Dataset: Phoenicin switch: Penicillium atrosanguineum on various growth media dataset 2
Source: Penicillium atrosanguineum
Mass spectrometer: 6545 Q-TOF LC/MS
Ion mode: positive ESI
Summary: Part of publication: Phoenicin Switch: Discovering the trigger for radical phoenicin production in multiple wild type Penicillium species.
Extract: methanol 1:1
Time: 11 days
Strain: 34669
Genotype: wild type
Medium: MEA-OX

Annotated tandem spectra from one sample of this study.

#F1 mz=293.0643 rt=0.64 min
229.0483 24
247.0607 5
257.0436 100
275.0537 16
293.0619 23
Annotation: Ion C14H13O7+, likely [M+H]+ of C14H12O7; structure open. Confidence 0.98.
Assigned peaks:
- 293.0619 C14H13O7+ precursor
- 275.0537 C14H11O6+ (loss of H2O)
- 257.0436 C14H9O5+ (loss of 2 H2O)
- 247.0607 C13H11O5+ (loss of CH2O2)
- 229.0483 C13H9O4+ (loss of CH2O2 + H2O)

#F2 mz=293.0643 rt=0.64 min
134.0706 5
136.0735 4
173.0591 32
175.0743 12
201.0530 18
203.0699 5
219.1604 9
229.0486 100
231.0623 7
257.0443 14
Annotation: Ion C14H13O7+, likely [M+H]+ of C14H12O7; structure open. Confidence 0.94.
Assigned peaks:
- 257.0443 C14H9O5+ (loss of 2 H2O)
- 231.0623 C13H11O4+ (loss of CH2O3)
- 229.0486 C13H9O4+ (loss of CH2O2 + H2O)
- 203.0699 C12H11O3+ (loss of C2H2O4)
- 201.0530 C12H9O3+ (loss of C2H4O4)
- 175.0743 C11H11O2+ (loss of C3H2O5)
- 173.0591 C11H9O2+ (loss of C3H4O5)

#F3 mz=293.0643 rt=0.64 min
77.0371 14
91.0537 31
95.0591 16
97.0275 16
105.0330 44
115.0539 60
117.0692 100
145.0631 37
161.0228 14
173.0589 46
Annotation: Ion C14H13O7+, likely [M+H]+ of C14H12O7; structure open. Confidence 0.94.
Assigned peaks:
- 173.0589 C11H9O2+ (loss of C3H4O5)
- 161.0228 C9H5O3+ (loss of C5H8O4)
- 145.0631 C10H9O+ (loss of C4H4O6)
- 117.0692 C9H9+ (loss of C5H4O7)
- 115.0539 C9H7+ (loss of C5H6O7)
- 105.0330 C7H5O+ (loss of C7H8O6)
- 97.0275 C5H5O2+ (loss of C9H8O5)
- 91.0537 C7H7+
- 77.0371 C6H5+

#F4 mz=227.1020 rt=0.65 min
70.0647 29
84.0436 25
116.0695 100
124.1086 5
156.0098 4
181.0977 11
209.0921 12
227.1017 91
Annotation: Putatively PyroGlu-Pro (C10H14N2O4, [M+H]+): O=C1CCC(C(=O)N2CCCC2C(=O)O)N1.
Assigned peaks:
- 227.1017 C10H15N2O4+ precursor
- 209.0921 C10H13N2O3+ (loss of H2O)
- 181.0977 C9H13N2O2+ (loss of CH2O2)
- 116.0695 C5H10NO2+ (loss of C5H5NO2)
- 84.0436 C4H6NO+ from *C1CCC(=O)N1
- 70.0647 C4H8N+ pyrrolinium (proline/pyrrolidine immonium)

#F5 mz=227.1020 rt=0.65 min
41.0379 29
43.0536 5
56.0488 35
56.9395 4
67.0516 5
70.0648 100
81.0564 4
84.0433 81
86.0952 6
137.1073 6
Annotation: Ion C10H15N2O4+, likely [M+H]+ of C10H14N2O4; structure open. Confidence 0.92.
Assigned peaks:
- 137.1073 C8H13N2+ (loss of C2H2O4)
- 86.0952 C5H12N+ (loss of C5H3NO4)
- 84.0433 C4H6NO+ (loss of C6H9NO3)
- 70.0648 C4H8N+ (loss of C6H7NO4)
- 56.0488 C3H6N+ (loss of C7H9NO4)
- 43.0536 C3H7+ (loss of C7H8N2O4)
- 41.0379 C3H5+ (loss of C7H10N2O4)
Chance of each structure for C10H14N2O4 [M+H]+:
- Cyclo(Pro-Glu), O=C(O)CCC1NC(=O)C2CCCN2C1=O 42%
- something else 58%

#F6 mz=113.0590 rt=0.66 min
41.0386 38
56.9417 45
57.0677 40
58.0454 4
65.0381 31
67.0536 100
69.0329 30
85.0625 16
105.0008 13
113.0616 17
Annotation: Ion C6H9O2+, likely [M+H]+ of C6H8O2; structure open. Confidence 0.96.
Assigned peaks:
- 69.0329 C4H5O+ (loss of C2H4O)
- 67.0536 C5H7+ (loss of CH2O2)
- 65.0381 C5H5+ (loss of CH4O2)
- 41.0386 C3H5+ (loss of C3H4O2)
Chance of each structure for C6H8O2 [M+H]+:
- 1,2-Cyclohexanedione, O=C1CCCCC1=O 34%
- 3,4-dimethyl-3H-furan-2-one, CC1=COC(=O)C1C 12%
- 3,3-dimethylcyclobutane-1,2-dione, CC1(C)CC(=O)C1=O 7%
- 3-oxabicyclo[3.1.1]heptan-2-one, O=C1OCC2CC1C2 3%
- something else 44%

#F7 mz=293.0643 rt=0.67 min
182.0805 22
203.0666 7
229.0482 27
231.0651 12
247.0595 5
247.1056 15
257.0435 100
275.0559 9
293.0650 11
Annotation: Ion C14H13O7+, likely [M+H]+ of C14H12O7; structure open. Confidence 0.95.
Assigned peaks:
- 293.0650 C14H13O7+ precursor
- 275.0559 C14H11O6+ (loss of H2O)
- 257.0435 C14H9O5+ (loss of 2 H2O)
- 247.0595 C13H11O5+ (loss of CH2O2)
- 231.0651 C13H11O4+ (loss of CH2O3)
- 229.0482 C13H9O4+ (loss of CH2O2 + H2O)

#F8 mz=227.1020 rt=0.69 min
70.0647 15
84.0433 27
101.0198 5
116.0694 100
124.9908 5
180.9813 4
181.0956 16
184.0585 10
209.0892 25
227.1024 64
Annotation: [M+H]+ of C10H14N2O4. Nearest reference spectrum PyroGlu-Pro, O=C1CCC(C(=O)N2CCCC2C(=O)O)N1; the fit is partial, so an isomer is as likely.
Assigned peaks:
- 227.1024 C10H15N2O4+ precursor
- 209.0892 C10H13N2O3+ (loss of H2O)
- 181.0956 C9H13N2O2+ (loss of CH2O2)
- 116.0694 C5H10NO2+ (loss of C5H5NO2)
- 84.0433 C4H6NO+ (loss of C6H9NO3)
- 70.0647 C4H8N+ (loss of C6H7NO4)

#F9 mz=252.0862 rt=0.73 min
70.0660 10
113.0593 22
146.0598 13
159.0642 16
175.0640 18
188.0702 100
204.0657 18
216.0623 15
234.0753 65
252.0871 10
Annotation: Ion C12H14NO5+, likely [M+H]+ of C12H13NO5; structure open. Confidence 0.79.
Assigned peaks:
- 252.0871 C12H14NO5+ precursor
- 234.0753 C12H12NO4+ (loss of H2O)
- 216.0623 C12H10NO3+ (loss of 2 H2O)
- 204.0657 C11H10NO3+ (loss of CH4O2)
- 188.0702 C11H10NO2+ (loss of CH2O2 + H2O)
- 159.0642 C7H11O4+ (loss of C5H3NO)
- 146.0598 C9H8NO+ (loss of C3H6O4)
- 113.0593 C6H9O2+ (loss of C6H5NO3)
- 70.0660 C4H8N+ (loss of C8H6O5)

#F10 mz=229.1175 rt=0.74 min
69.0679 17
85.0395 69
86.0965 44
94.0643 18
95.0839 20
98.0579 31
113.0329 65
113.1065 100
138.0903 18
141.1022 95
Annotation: Ion C10H17N2O4+, likely [M+H]+ of C10H16N2O4; structure open. Confidence 0.92.
Assigned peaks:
- 141.1022 C7H13N2O+ (loss of C3H4O3)
- 138.0903 C8H12NO+ (loss of C2H5NO3)
- 113.1065 C6H13N2+ (loss of C4H4O4)
- 113.0329 C4H5N2O2+ (loss of C6H12O2)
- 98.0579 C5H8NO+ (loss of C5H9NO3)
- 95.0839 C7H11+ (loss of C3H6N2O4)
- 94.0643 C6H8N+ (loss of C4H9NO4)
- 86.0965 C5H12N+ (loss of C5H5NO4)
- 85.0395 C3H5N2O+ (loss of C7H12O3)
- 69.0679 C5H9+ (loss of C5H8N2O4)
Chance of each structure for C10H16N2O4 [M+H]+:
- 2-(5-butan-2-yl-3,6-dioxopiperazin-2-yl)acetic acid, CCC(C)C1NC(=O)C(CC(=O)O)NC1=O (in silico) 10%
- CC(C)CC1NC(=O)C(CC(=O)O)NC1=O 9%
- something else 81%

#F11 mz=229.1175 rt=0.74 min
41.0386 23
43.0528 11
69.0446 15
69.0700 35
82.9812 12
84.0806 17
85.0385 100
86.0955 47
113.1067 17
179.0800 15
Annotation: Ion C10H17N2O4+, likely [M+H]+ of C10H16N2O4; structure open. Confidence 0.93.
Assigned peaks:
- 179.0800 C9H11N2O2+ (loss of CH6O2)
- 113.1067 C6H13N2+ (loss of C4H4O4)
- 86.0955 C5H12N+ (loss of C5H5NO4)
- 85.0385 C3H5N2O+ (loss of C7H12O3)
- 84.0806 C5H10N+ (loss of C5H7NO4)
- 69.0700 C5H9+ (loss of C5H8N2O4)
- 69.0446 C3H5N2+ (loss of C7H12O4)
- 43.0528 C3H7+ (loss of C7H10N2O4)
- 41.0386 C3H5+ (loss of C7H12N2O4)
Chance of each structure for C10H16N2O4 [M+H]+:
- CC(C)CC1NC(=O)C(CC(=O)O)NC1=O 14%
- something else 86%

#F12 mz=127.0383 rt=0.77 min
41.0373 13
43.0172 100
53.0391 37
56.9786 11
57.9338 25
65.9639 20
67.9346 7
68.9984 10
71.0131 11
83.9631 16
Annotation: Composition C6H7O3+; not identified further. Confidence 0.94.
Assigned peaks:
- 71.0131 C3H3O2+ (loss of C3H4O)
- 68.9984 C3HO2+ (loss of C3H6O)
- 53.0391 C4H5+ (loss of C2H2O3)
- 43.0172 C2H3O+ (loss of C4H4O2)
- 41.0373 C3H5+ (loss of C3H2O3)
